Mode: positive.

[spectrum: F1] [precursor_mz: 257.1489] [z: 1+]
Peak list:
130.0485 | 100.0 C5H8NO3+
84.0437 | 47.7 C4H6NO+
111.0799 | 14.9 C7H11O+
147.0752 | 8.2 C5H11N2O3+
131.0525 | 7.1
129.0622 | 5.6
85.0475 | 4.3
-> The ion is C12H21N2O4+. Likely class: Carboxylic acids and derivatives. Confidence 1.00. Elutes at 2.8 min.
Structure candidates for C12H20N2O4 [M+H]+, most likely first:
- N(2)-[(2E)-3-methylhex-2-enoyl]-glutamine, CCCC(C)=CC(=O)NC(CCC(N)=O)C(=O)O (17%)
- 5-amino-2-(hept-2-enoylamino)-5-oxopentanoic acid, CCCCC=CC(=O)NC(CCC(N)=O)C(=O)O (in silico) (6%)
- something else (77%)

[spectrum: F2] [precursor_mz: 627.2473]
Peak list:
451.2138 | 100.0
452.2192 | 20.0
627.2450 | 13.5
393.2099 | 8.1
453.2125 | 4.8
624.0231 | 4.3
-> Unassigned. Elutes at 2.9 min.

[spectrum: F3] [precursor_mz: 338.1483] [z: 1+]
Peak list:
338.1485 | 100.0 C19H20N3O3+ (precursor)
266.1034 | 80.1
265.0968 | 70.2 C16H13N2O2+ (*Cc1c(-c2ccc(C(=O)O)cc2)nc2ccc(C)cn12)
293.0912 | 52.9 C17H13N2O3+
267.1064 | 13.1
294.0934 | 10.6
221.1061 | 9.3 C15H13N2+
-> C19H19N3O3, seen as [M+H]+. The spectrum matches Zolpidem carboxylic acid, Cc1ccc2nc(-c3ccc(C(=O)O)cc3)c(CC(=O)N(C)C)n2c1 (MSI level 2). Class: Azoles. Elutes at 2.9 min.

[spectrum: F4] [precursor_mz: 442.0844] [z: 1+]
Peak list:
125.0026 | 100.0
167.0265 | 66.3 C7H7N2OS+
126.0100 | 49.7 C4H4N3S+
140.9977 | 32.1
195.0200 | 31.1
213.0687 | 25.2 C9H13N2O2S+
112.0217 | 24.9
241.0638 | 24.8
113.0272 | 24.6
124.0196 | 23.6 C6H6NS+
260.0605 | 22.8
193.0242 | 22.1 C8H5N2O4+
107.0608 | 21.4 C6H7N2+
156.0233 | 20.4
201.0417 | 18.0
198.0575 | 17.7 C9H12NO2S+
108.0676 | 17.3
85.0091 | 16.5 C4H5S+
152.0175 | 15.5
223.0318 | 14.6
121.0380 | 14.0 C6H5N2O+
181.0949 | 14.0
-> Likely formula C16H19N5O6S2 ([M+H]+, ion C16H20N5O6S2+). Confidence 0.96. Elutes at 3.0 min.

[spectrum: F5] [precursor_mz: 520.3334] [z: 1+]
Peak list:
133.0846 | 100.0 C6H13O3+ (*CCOCCOCCO)
89.0587 | 29.9 C4H9O2+ (*CCOCCO)
177.1106 | 27.8 C8H17O4+ (*CCOCCOCCOCCO)
503.2974 | 16.5
487.1593 | 12.5
178.1115 | 7.3
346.1210 | 7.0
134.0893 | 6.7
221.1349 | 5.9 C10H21O5+ (*CCOCCOCCOCCOCCO)
374.0883 | 5.9
131.0726 | 5.3
265.1664 | 5.3
459.2764 | 5.3 C20H43O11+ (*OCCOCCOCCOCCOCCOCCOCCOCCOCCOCCO)
342.1815 | 4.9
360.1397 | 4.8
359.1369 | 4.6
318.0871 | 4.3
239.1438 | 4.2 C17H19O+
371.2296 | 4.2
-> C22H46O12, seen as [M+NH4]+; assigned to undecaethylene glycol, OCCOCCOCCOCCOCCOCCOCCOCCOCCOCCOCCO. Likely class: Organooxygen compounds. Confidence 0.92. Elutes at 3.2 min.
Structure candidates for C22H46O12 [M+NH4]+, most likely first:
- undecaethylene glycol, OCCOCCOCCOCCOCCOCCOCCOCCOCCOCCOCCO (92%)
- something else (8%)

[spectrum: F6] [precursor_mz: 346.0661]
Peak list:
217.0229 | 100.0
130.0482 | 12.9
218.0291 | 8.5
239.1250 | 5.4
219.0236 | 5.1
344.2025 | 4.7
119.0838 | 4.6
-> No annotation. Elutes at 3.2 min.

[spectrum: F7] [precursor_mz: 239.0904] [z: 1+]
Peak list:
179.0691 | 100.0 C10H11O3+
193.0850 | 88.9 C11H13O3+
165.0523 | 71.3 C9H9O3+
175.0758 | 24.2 C11H11O2+
91.0545 | 22.6 C7H7+
147.0436 | 21.9 C9H7O2+
178.0607 | 21.5
194.0919 | 16.3
133.0632 | 15.7 C9H9O+
119.0853 | 14.6 C9H11+
105.0686 | 13.5 C8H9+
151.0380 | 13.4 C8H7O3+
147.0815 | 11.9 C10H11O+
180.0715 | 11.9
149.0980 | 8.8
161.0607 | 8.6 C10H9O2+
119.0460 | 7.8
121.0648 | 7.2 C8H9O+
117.0651 | 6.3
134.0661 | 6.1
148.0515 | 5.6
148.0908 | 5.5
-> Likely formula C12H14O5 ([M+H]+, ion C12H15O5+). Confidence 0.77. Elutes at 3.3 min.
Structure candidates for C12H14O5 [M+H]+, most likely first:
- 3-carboxy-4-methyl-5-propylene-2-furanpropanoic acid, CC=Cc1oc(CCC(=O)O)c(C(=O)O)c1C (40%)
- 3,4-dimethyl-5-carboxyethyl-2-furanacrylic acid, Cc1c(C=CC(=O)O)oc(CCC(=O)O)c1C (5%)
- something else (55%)

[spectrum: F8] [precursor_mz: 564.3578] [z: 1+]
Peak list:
133.0847 | 100.0 C6H13O3+
177.1102 | 49.4 C8H17O4+
89.0587 | 44.7 C4H9O2+
547.3310 | 17.1 C24H51O13+
357.1635 | 10.9
221.1368 | 10.3 C10H21O5+
529.9459 | 9.3
87.0303 | 7.2
134.0904 | 6.5
175.0932 | 6.5
268.0455 | 6.1
309.1861 | 6.0
564.3497 | 5.3 C24H54NO13+ (precursor)
131.0731 | 5.0
265.1579 | 5.0 C19H21O+
138.0557 | 4.8
185.0473 | 4.6
102.0512 | 4.3
201.0349 | 4.3
-> Level 3: C24H50O13 | [M+NH4]+ | dodecaethylene glycol or isomer | OCCOCCOCCOCCOCCOCCOCCOCCOCCOCCOCCOCCO. Compound class: Organic oxygen compounds > Organooxygen compounds. Elutes at 3.3 min.

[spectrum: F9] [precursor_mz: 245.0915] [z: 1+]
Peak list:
170.0603 | 100.0 C11H8NO+
142.0650 | 22.8 C10H8N+
115.0538 | 16.5 C9H7+
171.0639 | 10.3
98.9781 | 5.1
143.0715 | 4.8
-> Likely formula C13H12N2O3 ([M+H]+, ion C13H13N2O3+). Likely class: Carboxylic acids and derivatives. Confidence 1.00. Elutes at 3.4 min.
Structure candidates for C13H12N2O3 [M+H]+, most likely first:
- Indolyl-3-acryloylglycine, O=C(O)CNC(=O)C=Cc1c[nH]c2ccccc12 (30%)
- 2-[3-(1H-indol-2-yl)prop-2-enoylamino]acetic acid, O=C(O)CNC(=O)C=Cc1cc2ccccc2[nH]1 (18%)
- something else (52%)

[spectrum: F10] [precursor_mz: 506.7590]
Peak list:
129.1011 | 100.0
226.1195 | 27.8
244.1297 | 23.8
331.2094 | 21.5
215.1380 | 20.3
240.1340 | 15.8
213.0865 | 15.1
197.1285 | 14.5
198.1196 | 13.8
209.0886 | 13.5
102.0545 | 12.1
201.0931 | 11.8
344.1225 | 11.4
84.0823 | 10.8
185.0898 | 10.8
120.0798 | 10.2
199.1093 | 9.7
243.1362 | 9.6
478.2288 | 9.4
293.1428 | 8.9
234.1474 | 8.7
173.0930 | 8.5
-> Unknown. Elutes at 3.4 min.

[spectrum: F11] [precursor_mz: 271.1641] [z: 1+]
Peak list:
130.0479 | 100.0 C5H8NO3+
84.0444 | 25.5 C4H6NO+
147.0770 | 10.5 C5H11N2O3+
125.0957 | 10.1 C8H13O+
129.0647 | 7.3 C5H9N2O2+
102.0530 | 7.3 C4H8NO2+
131.0494 | 5.8
101.0680 | 5.2
97.1044 | 4.2
142.1220 | 4.2 C8H16NO+
-> Likely formula C13H22N2O4 ([M+H]+, ion C13H23N2O4+). Likely class: Carboxylic acids and derivatives. Confidence 0.93. Elutes at 3.4 min.

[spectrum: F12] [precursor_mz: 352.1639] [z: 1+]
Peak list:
280.1188 | 100.0
352.1645 | 93.8 C20H22N3O3+ (precursor)
279.1117 | 75.9 C17H15N2O2+
307.1059 | 50.1 C18H15N2O3+
281.1203 | 14.9
308.1115 | 9.7
248.0918 | 7.0
221.1063 | 5.3 C15H13N2+
220.0959 | 4.4 C12H14NO3+
-> Likely formula C20H21N3O3 ([M+H]+, ion C20H22N3O3+). Likely class: Azoles. Confidence 0.88. Elutes at 3.4 min.
Structure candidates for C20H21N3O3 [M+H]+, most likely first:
- Zolpidem 6-Carboxylic Acid Methyl Ester, COC(=O)c1ccc2nc(-c3ccc(C)cc3)c(CC(=O)N(C)C)n2c1 (27%)
- COC(=O)c1ccc(-c2nc3ccc(C)cn3c2CC(=O)N(C)C)cc1 (in silico) (13%)
- something else (60%)

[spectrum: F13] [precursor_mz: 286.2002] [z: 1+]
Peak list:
85.0277 | 100.0 C4H5O2+
144.1007 | 26.5 C7H14NO2+
286.2004 | 22.3 C15H28NO4+ (precursor)
227.1261 | 17.3 C12H19O4+
241.0480 | 4.7
-> acylcarnitine; CAR 8:1; C15H27NO4; [M+H]+. The chain is known only by its carbons and double bonds. Elutes at 3.6 min.

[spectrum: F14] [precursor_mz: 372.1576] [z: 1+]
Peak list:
176.0808 | 100.0
148.0495 | 52.3 C7H6N3O+ (*Cn1nc2ccccn2c1=O)
372.1573 | 14.1 C19H23ClN5O+ (precursor)
148.0860 | 10.2 C8H10N3+
177.0837 | 8.0
-> C19H22ClN5O, seen as [M+H]+. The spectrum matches Trazodone, n1c2ccccn2c(=O)n1CCCN1CCN(c2cccc(Cl)c2)CC1 (MSI level 2). Class: Organoheterocyclic compounds > Diazinanes. Elutes at 3.7 min.

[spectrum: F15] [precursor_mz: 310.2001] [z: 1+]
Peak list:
85.0274 | 100.0 C4H5O2+
144.1011 | 23.3 C7H14NO2+
156.0749 | 21.1
93.0686 | 11.0 C7H9+
105.0674 | 10.8
310.1995 | 9.7 C17H28NO4+ (precursor)
121.1022 | 8.3 C9H13+
79.0518 | 7.8
81.0697 | 7.8 C6H9+
86.0286 | 7.4
251.1274 | 7.0 C14H19O4+
108.0434 | 6.6 C6H6NO+
107.0811 | 6.4
131.0859 | 6.2 C10H11+
235.1223 | 5.4
157.0446 | 5.2
173.0585 | 5.1
145.1058 | 4.3
-> [M+H]+ of CAR 10:3, C17H27NO4 (rule-based lipid annotation). The chain is known only by its carbons and double bonds. Elutes at 3.9 min.

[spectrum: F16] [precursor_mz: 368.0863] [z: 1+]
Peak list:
184.0415 | 100.0
92.0483 | 48.1
152.0699 | 37.9
122.0587 | 34.7
185.0493 | 30.7
138.0538 | 20.7
368.0865 | 14.0 C16H16F2N3O3S+ (precursor)
140.0696 | 8.4
320.0833 | 7.7 C15H12F2N3O3+
154.0314 | 7.6
335.1048 | 7.1
137.0453 | 6.7
186.0395 | 4.9
-> Level 2: Pantoprazole sulfide | C16H15F2N3O3S | [M+H]+ | COc1ccnc(CSc2nc3cc(OC(F)F)ccc3[nH]2)c1OC No standard was run, so an isomer is possible. Elutes at 4.0 min.

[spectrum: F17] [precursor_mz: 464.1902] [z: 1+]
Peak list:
203.0693 | 100.0 C12H11O3+
288.1585 | 91.9 C17H22NO3+
137.0588 | 17.4 C8H9O2+
204.0728 | 17.3
289.1617 | 14.5
290.1733 | 12.6 C17H24NO3+
175.0717 | 5.4
112.0745 | 5.1 C6H10NO+
-> Likely formula C23H29NO9 ([M+H]+, ion C23H30NO9+). Likely class: Organooxygen compounds. Confidence 0.96. Elutes at 4.0 min.
Structure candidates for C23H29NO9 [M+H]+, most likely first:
- COc1cc(C=CC=CC(=O)N2CCCCC2)ccc1OC1OC(C(=O)O)C(O)C(O)C1O (in silico) (21%)
- COc1ccc(C=CC=CC(=O)N2CCCCC2)cc1OC1OC(C(=O)O)C(O)C(O)C1O (in silico) (3%)
- something else (76%)

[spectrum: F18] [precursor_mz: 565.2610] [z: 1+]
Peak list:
389.2263 | 100.0 C21H34NaO5+
565.2622 | 63.6 C27H42NaO11+ (precursor)
390.2327 | 21.9
290.9722 | 7.9
407.2453 | 7.8
222.9169 | 7.2
430.2572 | 7.1
267.1162 | 6.3
199.0229 | 5.6 C8H7O6+
99.0086 | 5.0
391.2357 | 5.0
316.2277 | 4.8
408.2396 | 4.7
391.2104 | 4.4
194.0796 | 4.1
265.1376 | 4.0
370.1479 | 4.0
-> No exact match. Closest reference: Cholic acid glucuronide, CC(CCC(=O)O)C1CCC2C3C(O)CC4CC(OC5OC(C(=O)O)C(O)C(O)C5O)CCC4(C)C3CC(O)C12C ([M+Na]+ 607.3089), shifted by -42.0470 (-C3H6). So [M+Na]+ of C27H42O11. The link is tentative. Elutes at 4.0 min.

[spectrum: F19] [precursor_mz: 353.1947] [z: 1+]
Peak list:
197.0805 | 100.0 C10H13O4+
182.0559 | 16.6
154.0625 | 14.7
151.0740 | 14.4 C9H11O2+
169.0841 | 12.1 C9H13O3+
198.0816 | 7.9
-> Likely formula C19H28O6 ([M+H]+, ion C19H29O6+). Confidence 0.92. Elutes at 4.3 min.
Structure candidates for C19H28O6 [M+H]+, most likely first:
- COC1=C(OC)C(=O)C(CCCCCCCCCC(=O)O)=C(C)C1=O (48%)
- something else (52%)

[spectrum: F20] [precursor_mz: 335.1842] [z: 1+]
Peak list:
197.0797 | 100.0 C10H13O4+
169.0823 | 14.9
154.0558 | 13.3
177.0454 | 12.7
182.0604 | 11.9
198.0824 | 10.1
166.0764 | 8.9
151.0736 | 7.5 C9H11O2+
179.0702 | 7.3 C10H11O3+
205.0901 | 6.9
181.0536 | 6.7
198.0678 | 6.6
237.0837 | 6.3
137.0573 | 6.1 C8H9O2+
249.0772 | 5.9 C13H13O5+
181.9939 | 5.6
148.0718 | 5.3
169.0525 | 5.1
-> The ion is C19H27O5+. Another ion of the same compound would help confirm this. Confidence 0.93. Elutes at 4.3 min.

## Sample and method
Organism or sample type: Homo sapiens
MS platform: maXis
Material: plasma
Title: S aureus infection biomarkers
